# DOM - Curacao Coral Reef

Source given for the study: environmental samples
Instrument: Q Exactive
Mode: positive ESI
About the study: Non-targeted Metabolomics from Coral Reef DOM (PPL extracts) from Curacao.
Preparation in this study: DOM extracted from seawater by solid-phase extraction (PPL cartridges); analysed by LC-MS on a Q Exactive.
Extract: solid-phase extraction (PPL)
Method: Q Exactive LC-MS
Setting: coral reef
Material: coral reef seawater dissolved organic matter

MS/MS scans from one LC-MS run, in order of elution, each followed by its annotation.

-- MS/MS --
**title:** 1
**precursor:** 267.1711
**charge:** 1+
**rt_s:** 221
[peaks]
75.0443, Intensität 17
87.0443, Intensität 21 (C4H7O2+)
89.0599, Intensität 455
101.0599, Intensität 64 (C5H9O2+)
103.0755, Intensität 232 (C5H11O2+)
107.0703, Intensität 17
111.0442, Intensität 32 (C6H7O2+)
117.0912, Intensität 26 (C6H13O2+)
119.0857, Intensität 12
125.0599, Intensität 17
129.0548, Intensität 21 (C6H9O3+)
133.0861, Intensität 102
133.1010, Intensität 14
143.0703, Intensität 22 (C7H11O3+)
147.0809, Intensität 13
147.1018, Intensität 196 (C7H15O3+)
151.0968, Intensität 57
161.0960, Intensität 14
165.1131, Intensität 14
203.1058, Intensität 15
203.1550, Intensität 88 (C13H19N2+ (CH2O2 + H2O lost))
204.1025, Intensität 13
222.1133, Intensität 21 (C12H16NO3+ (C2H7N lost))
231.1497, Intensität 425 (C14H19N2O+ (2 H2O lost))
249.1245, Intensität 30
249.1603, Intensität 257 (C14H21N2O2+ (H2O lost))
250.1072, Intensität 20
267.1708, Intensität 1000 (C14H23N2O3+ precursor)
Annotation: Composition C14H23N2O3+; not identified further.

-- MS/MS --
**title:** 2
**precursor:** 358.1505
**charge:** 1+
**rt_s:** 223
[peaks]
89.0599, Intensität 1000 (C4H9O2+)
123.1043, Intensität 168
133.0861, Intensität 809 (C6H13O3+)
177.1126, Intensität 125 (C8H17O4+)
189.0910, Intensität 122 (C12H13O2+)
203.0709, Intensität 111
203.1069, Intensität 98 (C13H15O2+)
215.1073, Intensität 108 (C14H15O2+)
217.0868, Intensität 132 (C13H13O3+)
231.1020, Intensität 175 (C14H15O3+)
235.0967, Intensität 111 (C13H15O4+)
249.1120, Intensität 161 (C14H17O4+)
259.0977, Intensität 222 (C15H15O4+ (CH9NO4 lost))
259.1326, Intensität 145
277.1087, Intensität 355
277.1450, Intensität 107
283.1759, Intensität 219
287.0927, Intensität 113 (C16H15O5+ (H9NO3 lost))
287.1291, Intensität 110
295.1178, Intensität 273 (C15H19O6+ (CH5NO2 lost))
305.1033, Intensität 323 (C16H17O6+ (2 H2O + NH3 lost))
305.1398, Intensität 244
323.1143, Intensität 684
323.1508, Intensität 230
340.1431, Intensität 102
341.1249, Intensität 413
341.1609, Intensität 104
341.2157, Intensität 101
Annotation: Likely formula C16H20O8 ([M+NH4]+, ion C16H24NO8+).

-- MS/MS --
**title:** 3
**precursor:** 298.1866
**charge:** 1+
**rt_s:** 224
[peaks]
87.0443, Intensität 1000 (C4H7O2+)
89.0599, Intensität 106 (C4H9O2+)
113.0598, Intensität 63 (C6H9O2+)
117.0548, Intensität 88 (C5H9O3+)
127.0756, Intensität 65 (C7H11O2+)
133.0861, Intensität 54 (C6H13O3+)
135.1017, Intensität 26
149.1175, Intensität 51 (C7H17O3+)
196.1701, Intensität 24
234.1127, Intensität 25
238.1080, Intensität 24
252.1233, Intensität 29
263.0916, Intensität 25
263.1503, Intensität 59
280.1191, Intensität 60
280.1562, Intensität 21
281.1039, Intensität 24
281.1535, Intensität 97
Annotation: Likely formula C12H24O7 ([M+NH4]+, ion C12H28NO7+).

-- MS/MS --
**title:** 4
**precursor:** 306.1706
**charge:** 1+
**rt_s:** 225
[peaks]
83.0742, Intensität 7
86.0603, Intensität 10
96.0809, Intensität 127 (C6H10N+)
119.0857, Intensität 15 (C9H11+)
143.0857, Intensität 13 (C11H11+)
145.0646, Intensität 8
173.0600, Intensität 23 (C11H9O2+)
177.0911, Intensität 13 (C11H13O2+)
191.0702, Intensität 15 (C11H11O3+)
200.1439, Intensität 11 (C14H18N+)
205.0862, Intensität 37 (C12H13O3+)
207.1028, Intensität 6
210.1281, Intensität 8
214.0866, Intensität 25
225.1124, Intensität 7
228.1048, Intensität 11
228.1386, Intensität 86 (C15H18NO+ (C2H6O3 lost))
238.1231, Intensität 10
253.1078, Intensität 19
256.1336, Intensität 123 (C16H18NO2+ (CH6O2 lost))
260.1649, Intensität 53 (C16H22NO2+ (CH2O2 lost))
270.1493, Intensität 10 (C17H20NO2+ (2 H2O lost))
271.1177, Intensität 19
273.1363, Intensität 14
274.1443, Intensität 243 (C16H20NO3+ (CH4O lost))
288.1264, Intensität 13
288.1598, Intensität 178 (C17H22NO3+ (H2O lost))
306.1702, Intensität 1000 (C17H24NO4+ precursor)
Annotation: Likely formula C17H23NO4 ([M+H]+, ion C17H24NO4+).

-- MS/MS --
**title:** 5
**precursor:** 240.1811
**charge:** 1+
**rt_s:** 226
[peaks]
89.0599, Intensität 33
103.0755, Intensität 1000 (C5H11O2+ (*CCOCCOC))
133.0860, Intensität 25
147.1017, Intensität 184 (C7H15O3+ (*CCOCCOCCOC))
223.1543, Intensität 131 (C10H23O5+ (NH3 lost))
Annotation: C10H22O5, seen as [M+NH4]+; assigned to Tetraglyme, COCCOCCOCCOCCOC.
Chance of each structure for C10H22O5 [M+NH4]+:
- Tetraglyme, COCCOCCOCCOCCOC, p=97%
- none of these, p=3%
